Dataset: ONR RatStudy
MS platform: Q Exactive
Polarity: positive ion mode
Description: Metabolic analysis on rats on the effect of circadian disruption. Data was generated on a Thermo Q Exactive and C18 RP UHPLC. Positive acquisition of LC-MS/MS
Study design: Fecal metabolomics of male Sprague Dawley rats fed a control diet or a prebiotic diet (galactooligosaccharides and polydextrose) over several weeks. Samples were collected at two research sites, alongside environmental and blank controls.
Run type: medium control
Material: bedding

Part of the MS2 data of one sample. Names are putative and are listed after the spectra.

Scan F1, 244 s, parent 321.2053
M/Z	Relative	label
81.0701	170	C6H9+
85.0650	195	C5H9O+
99.0805	593	C6H11O+
107.0856	240	C8H11+
127.0754	881	C7H11O2+
145.1012	183	C11H13+
147.1169	253	C11H15+
149.0964	163	C10H13O+
149.1326	163	C11H17+
159.1169	158	C12H15+
161.1326	180	C12H17+
171.1169	354	C13H15+
177.1275	357	C12H17O+
187.1484	186	C14H19+
189.1273	290	C13H17O+
229.1950	188	C17H25+
239.1796	150	C18H23+
257.1900	876	C18H25O+
258.1934	197
275.2003	443	C18H27O2+
303.1945	254	C19H27O3+
321.2048	999	precursor
Scan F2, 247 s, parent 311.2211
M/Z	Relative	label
67.0546	256	C5H7+
71.0859	545	C5H11+
81.0701	223	C6H9+
83.0857	135	C6H11+
93.0700	223	C7H9+
95.0492	140	C6H7O+
95.0856	341	C7H11+
99.0805	467	C6H11O+
109.1013	370	C8H13+
111.0805	170	C7H11O+
119.0856	159	C9H11+
125.0961	145	C8H13O+
133.1012	134	C10H13+
137.0962	169	C9H13O+
139.1118	489
151.1119	427	C10H15O+
155.1068	265
177.1275	202	C12H17O+
275.2002	318	C18H27O2+
293.2107	999	C18H29O3+
294.2139	232
311.2208	211	precursor
Scan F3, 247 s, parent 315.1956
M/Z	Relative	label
67.0547	23
81.0701	37
95.0856	35
107.0855	26
109.1013	30
149.0963	23
171.0804	28
187.0755	999	C12H11O2+
188.0788	136
199.0754	87	C13H11O2+
213.0916	62	C14H13O2+
213.1273	91	C15H17O+
227.1434	70	C16H19O+
241.1955	31
251.1794	83	C19H23+
259.1330	32
269.1540	88	C18H21O2+
269.1900	182	C19H25O+
270.1931	44
287.2004	33
297.1842	38
315.1959	361	precursor
Scan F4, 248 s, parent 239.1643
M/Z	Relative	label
55.0547	215	C4H7+
56.9653	465
67.0546	231	C5H7+
69.0703	999	C5H9+
81.0701	408	C6H9+
85.0649	199	C5H9O+
93.0700	243	C7H9+
95.0856	356	C7H11+
97.9914	289
109.1013	158	C8H13+
111.1169	143	C8H15+
119.0854	199	C9H11+
121.1013	183	C9H13+
129.0547	195	C6H9O3+
139.1115	150	C9H15O+
155.0704	705	C8H11O3+
179.1432	400	C12H19O+
187.0753	374
190.0750	157
205.0987	210
221.1539	176	C14H21O2+
239.1626	366	precursor
Scan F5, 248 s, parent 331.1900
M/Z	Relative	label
67.0546	121	C5H7+
81.0701	153	C6H9+
85.0649	138	C5H9O+
93.0700	94	C7H9+
95.0856	117	C7H11+
107.0856	96	C8H11+
109.1012	180	C8H13+
121.1013	90	C9H13+
133.1012	96	C10H13+
155.1068	119	C9H15O2+
173.1174	237	C9H17O3+
183.1169	83	C14H15+
187.1118	84	C13H15O+
203.1066	178	C13H15O2+
225.1279	220	C16H17O+
225.1633	126	C17H21+
267.1742	623	C19H23O+
268.1776	151
277.2157	166
285.1844	207	C19H25O2+
313.1787	103	C20H25O3+
331.1898	999	precursor
Scan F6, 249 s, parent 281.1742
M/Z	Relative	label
67.0546	215	C5H7+
69.0703	274	C5H9+
79.0544	119	C6H7+
81.0701	447	C6H9+
93.0700	205	C7H9+
95.0856	559	C7H11+
107.0856	198	C8H11+
109.1013	189	C8H13+
119.0856	134	C9H11+
121.1012	148	C9H13+
123.0441	999	C7H7O2+
133.1012	258	C10H13+
135.1168	156	C10H15+
147.0804	140	C10H11O+
147.1167	187	C11H15+
161.0962	134	C11H13O+
189.1639	318	C14H21+
217.1589	255	C15H21O+
235.1693	151	C15H23O2+
263.1646	359	C16H23O3+
263.2008	173
281.1747	626	precursor
Scan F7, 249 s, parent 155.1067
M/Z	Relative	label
55.0548	115	C4H7+
57.0340	37
57.0704	26
59.0496	58	C3H7O+
67.0546	999	C5H7+
68.0579	60
71.0495	34
72.9374	41
81.0701	159	C6H9+
83.0857	80	C6H11+
85.0650	31
91.0543	41	C7H7+
93.0699	27
95.0856	54	C7H11+
107.0855	20
109.1013	395	C8H13+
110.1046	37
111.0805	35
113.9638	105
119.0856	22
131.9742	32
137.0961	22
Scan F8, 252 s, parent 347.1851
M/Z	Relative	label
75.0443	60	C3H7O2+
81.0701	44	C6H9+
95.0856	37	C7H11+
109.1012	30	C8H13+
173.1176	31	C9H17O3+
186.1040	105	C13H14O+•
187.0754	400	C12H11O2+
188.0788	51
219.1018	642	C13H15O3+
220.1052	99
269.1535	82	C18H21O2+
277.2159	53
285.1844	36	C19H25O2+
293.2103	32
295.2261	139
297.1842	88
301.1792	40	C19H25O3+
315.1585	591	C19H23O4+
316.1623	140
329.1743	77	C20H25O4+
331.1900	48
347.1855	999	precursor
Scan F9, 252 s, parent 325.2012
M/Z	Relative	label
67.0547	317	C5H7+
71.0859	233
79.0545	237	C6H7+
81.0701	342	C6H9+
93.0700	326	C7H9+
95.0856	341	C7H11+
97.1012	348	C7H13+
99.0804	234
107.0856	379	C8H11+
109.1013	315	C8H13+
119.0856	231	C9H11+
121.1013	281	C9H13+
125.0961	620	C8H13O+
131.0854	243	C10H11+
133.1012	262	C10H13+
135.0805	269	C9H11O+
149.0963	448	C10H13O+
261.1849	254	C17H25O2+
271.1691	284	C18H23O2+
289.1794	999	C18H25O3+
307.1899	483	C18H27O4+
325.2014	486	precursor
Scan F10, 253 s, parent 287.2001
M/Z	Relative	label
67.0546	202	C5H7+
69.0702	145	C5H9+
81.0701	387	C6H9+
85.0650	331	C5H9O+
93.0700	170	C7H9+
95.0857	394	C7H11+
107.0857	227	C8H11+
109.1014	264	C8H13+
119.0856	160	C9H11+
121.1013	233	C9H13+
131.0855	128	C10H11+
133.1014	306	C10H13+
135.1168	122	C10H15+
145.1015	144	C11H13+
147.0807	144	C10H11O+
163.1480	135	C12H19+
185.1324	142	C14H17+
199.1483	107	C15H19+
213.1278	113	C15H17O+
241.1954	200	C18H25+
269.1893	165	C19H25O+
287.2001	999	precursor
Scan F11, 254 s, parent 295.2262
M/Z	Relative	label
57.0710	181
67.0553	520	C5H7+
71.0866	259	C5H11+
79.0544	235	C6H7+
81.0701	419	C6H9+
83.0857	253	C6H11+
85.0650	256	C5H9O+
93.0700	333	C7H9+
95.0856	371	C7H11+
97.1013	328	C7H13+
99.0805	235	C6H11O+
107.0856	347	C8H11+
109.1013	374	C8H13+
121.1012	264	C9H13+
125.0962	351	C8H13O+
133.1012	190	C10H13+
135.1169	281	C10H15+
137.0961	250	C9H13O+
147.1168	185	C11H15+
277.2159	999	C18H29O2+
278.2193	238
295.2261	423	precursor
Scan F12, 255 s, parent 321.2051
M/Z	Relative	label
67.0547	68	C5H7+
69.0704	57	C5H9+
81.0701	98	C6H9+
85.0650	59	C5H9O+
93.0699	84	C7H9+
95.0856	103	C7H11+
105.0700	68	C8H9+
107.0856	648	C8H11+
109.1012	80	C8H13+
119.0854	59	C9H11+
121.1012	148	C9H13+
131.0854	61	C10H11+
133.1013	83	C10H13+
147.1169	74	C11H15+
149.0962	165	C10H13O+
167.1068	999	C10H15O2+
168.1103	99
257.1898	78	C18H25O+
275.1998	120	C18H27O2+
285.1823	59
303.1949	130	C19H27O3+
321.2041	269	precursor
Scan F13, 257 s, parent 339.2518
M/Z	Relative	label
67.0547	57	C5H7+
71.0859	78	C5H11+
79.0545	60	C6H7+
81.0702	101	C6H9+
93.0699	71	C7H9+
95.0856	122	C7H11+
99.0805	80	C6H11O+
105.0700	168	C8H9+
107.0494	50	C7H7O+
107.0857	72	C8H11+
109.1012	62	C8H13+
121.1013	47	C9H13+
123.0805	133	C8H11O+
133.1013	50	C10H13+
151.0754	94	C9H11O2+
173.1325	246	C13H17+
241.1955	50	C18H25+
259.2054	98	C18H27O+
275.2002	47	C18H27O2+
305.1736	46
321.2043	46
339.2509	999	precursor
Scan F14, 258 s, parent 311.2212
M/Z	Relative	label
67.0546	250	C5H7+
79.0544	206	C6H7+
81.0701	343	C6H9+
83.0857	194	C6H11+
93.0700	259	C7H9+
95.0856	278	C7H11+
97.1012	275	C7H13+
99.0805	166	C6H11O+
105.0699	163	C8H9+
107.0856	474	C8H11+
109.1013	171	C8H13+
119.0856	158	C9H11+
121.1012	200	C9H13+
125.0962	341	C8H13O+
133.1012	240	C10H13+
145.1012	156	C11H13+
147.1168	201	C11H15+
149.0962	386	C10H13O+
189.1122	204	C9H17O4+
275.2003	999	C18H27O2+
276.2036	244
293.2106	491	C18H29O3+
Scan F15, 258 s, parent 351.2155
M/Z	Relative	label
81.0701	43	C6H9+
95.0856	58	C7H11+
107.0856	216	C8H11+
109.1013	47	C8H13+
121.1013	57	C9H13+
139.1118	63	C9H15O+
149.0963	60	C10H13O+
159.1170	55	C12H15+
167.1068	427	C10H15O2+
168.1102	49
173.1325	165	C13H17+
241.1953	76	C18H25+
243.2107	151	C18H27+
259.2058	62	C18H27O+
269.1897	50	C19H25O+
287.2001	410	C19H27O2+
288.2035	96
289.2158	48	C19H29O2+
305.2104	67	C19H29O3+
333.2057	355	C20H29O4+
334.2090	90
351.2147	999	precursor
Scan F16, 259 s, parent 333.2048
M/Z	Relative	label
81.0701	74	C6H9+
93.0700	65	C7H9+
95.0856	86	C7H11+
107.0856	119	C8H11+
109.1013	75	C8H13+
121.1013	80	C9H13+
133.1013	59	C10H13+
137.0598	61	C8H9O2+
149.0962	51	C10H13O+
159.1168	49	C12H15+
167.0705	92	C9H11O3+
167.1069	73	C10H15O2+
241.1953	57	C18H25+
251.1798	79	C19H23+
257.1899	77	C18H25O+
269.1898	237	C19H25O+
270.1934	59
287.2001	184	C19H27O2+
297.1837	51	C20H25O2+
303.1952	114	C19H27O3+
315.1951	192	C20H27O3+
333.2040	999	precursor
Scan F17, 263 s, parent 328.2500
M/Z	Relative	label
67.0546	371	C5H7+
79.0544	371	C6H7+
81.0701	528	C6H9+
91.0543	315	C7H7+
93.0699	825	C7H9+
95.0855	539	C7H11+
105.0699	450	C8H9+
107.0856	826	C8H11+
109.1012	272	C8H13+
119.0856	539	C9H11+
121.0284	252	C7H5O2+
121.1012	417	C9H13+
125.0961	507	C8H13O+
131.0855	266	C10H11+
133.1012	396	C10H13+
145.1012	313	C11H13+
147.1168	350	C11H15+
159.1169	345	C12H15+
185.1325	318
221.1538	252
275.2002	999	C18H27O2+
293.2106	399	C18H29O3+
Scan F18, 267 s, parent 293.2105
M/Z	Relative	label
57.0704	212	C4H9+
67.0546	264	C5H7+
69.0702	248	C5H9+
79.0545	189	C6H7+
81.0701	355	C6H9+
85.0649	226	C5H9O+
93.0700	275	C7H9+
95.0492	321	C6H7O+
95.0856	342	C7H11+
105.0700	243	C8H9+
107.0855	281	C8H11+
119.0855	211	C9H11+
133.1012	220	C10H13+
137.0961	469	C9H13O+
145.1012	198	C11H13+
147.1169	190	C11H15+
149.0962	248	C10H13O+
151.1119	356	C10H15O+
163.1118	192	C11H15O+
191.1431	265	C13H19O+
275.2002	753	C18H27O2+
293.2105	999	precursor
Scan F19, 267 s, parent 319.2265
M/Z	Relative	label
81.0701	107	C6H9+
95.0856	113	C7H11+
109.1013	387	C8H13+
123.1169	389	C9H15+
133.1013	155	C10H13+
147.1169	264	C11H15+
149.0962	140	C10H13O+
151.1120	230	C10H15O+
159.1171	108	C12H15+
163.1120	126	C11H15O+
173.1326	118	C13H17+
193.1223	186
199.1483	141	C15H19+
254.1982	104
255.2108	659	C19H27+
256.2142	139
272.2090	221
273.2211	999	C19H29O+
274.2245	213
301.2158	486	C20H29O2+
302.2191	112
319.2252	504	precursor
Scan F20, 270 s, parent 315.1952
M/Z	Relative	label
81.0701	180	C6H9+
95.0856	259	C7H11+
157.1012	199	C12H13+
159.1169	631	C12H15+
171.1168	265	C13H15+
185.1327	238	C14H17+
187.1118	168	C13H15O+
211.1483	353	C16H19+
213.1286	170	C15H17O+
213.1638	593	C16H21+
227.1436	164	C16H19O+
241.1952	426	C18H25+
251.1793	267	C19H23+
257.1535	830	C17H21O2+
258.1568	163
259.1691	891	C17H23O2+
260.1726	186
269.1898	738	C19H25O+
270.1932	183
287.2001	213	C19H27O2+
297.1841	162	C20H25O2+
315.1953	999	precursor

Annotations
F1 (321.2053): Ion formula C19H29O4+; adduct and structure open. (p = 0.99)
F2 (311.2211): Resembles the [M+H]+ spectrum of FA 18:2;O (m/z 297.2424); the precursor differs by +O -H2. 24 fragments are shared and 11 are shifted. Likely C18H30O4, observed as [M+H]+. The link is tentative.
F3 (315.1956): Ion formula C20H27O3+; adduct and structure open.
F4 (239.1643): Ion formula C14H23O3+; adduct and structure open.
F5 (331.1900): Ion formula C20H27O4+; adduct and structure open. (p = 1.00)
F6 (281.1742): Ion formula C16H25O4+; adduct and structure open. Another ion of the same compound would help confirm this. (p = 0.94)
F7 (155.1067): Ion formula C9H15O2+; adduct and structure open.
F8 (347.1851): Ion formula C20H27O5+; adduct and structure open. (p = 1.00)
F9 (325.2012): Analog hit: FA 18:2;O3 | [M+H-2H2O]+ | delta +31.9898 | +O2. 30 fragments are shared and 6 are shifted. Ion formula C18H29O5+. Reads as two more oxygens. The formula is firmer than the structure.
F10 (287.2001): Ion formula C19H27O2+; adduct and structure open. (p = 1.00)
F11 (295.2262): Ion formula C18H31O3+; adduct and structure open.
F12 (321.2051): Ion formula C19H29O4+; adduct and structure open. (p = 0.99)
F13 (339.2518): Ion formula C20H35O4+; adduct and structure open. (p = 0.94)
F14 (311.2212): Ion formula C18H31O4+; adduct and structure open.
F15 (351.2155): Ion formula C20H31O5+; adduct and structure open. (p = 1.00)
F16 (333.2048): Ion formula C20H29O4+; adduct and structure open.
F17 (328.2500): Ion C18H34NO4+, likely [M+NH4]+ of C18H30O4; structure open.
F18 (293.2105): Ion formula C18H29O3+; adduct and structure open. (p = 0.99) Co-elutes with F17, which gives this ion as a fragment: possibly formed in the source.
F19 (319.2265): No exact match. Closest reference: 7-hydroxy-1,4a-dimethyl-9-oxo-7-propan-2-yl-2,3,4,4b,5,6,10,10a-octahydrophenanthrene-1-carboxylic acid, CC(C)C1(O)C=C2C(=O)CC3C(C)(C(=O)O)CCCC3(C)C2CC1 ([M+H-H2O]+ 317.2111), shifted by +2.0157 (+H2). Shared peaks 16, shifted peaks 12. Ion formula C20H31O3+. The link is tentative.
F20 (315.1952): Ion formula C20H27O3+; adduct and structure open.
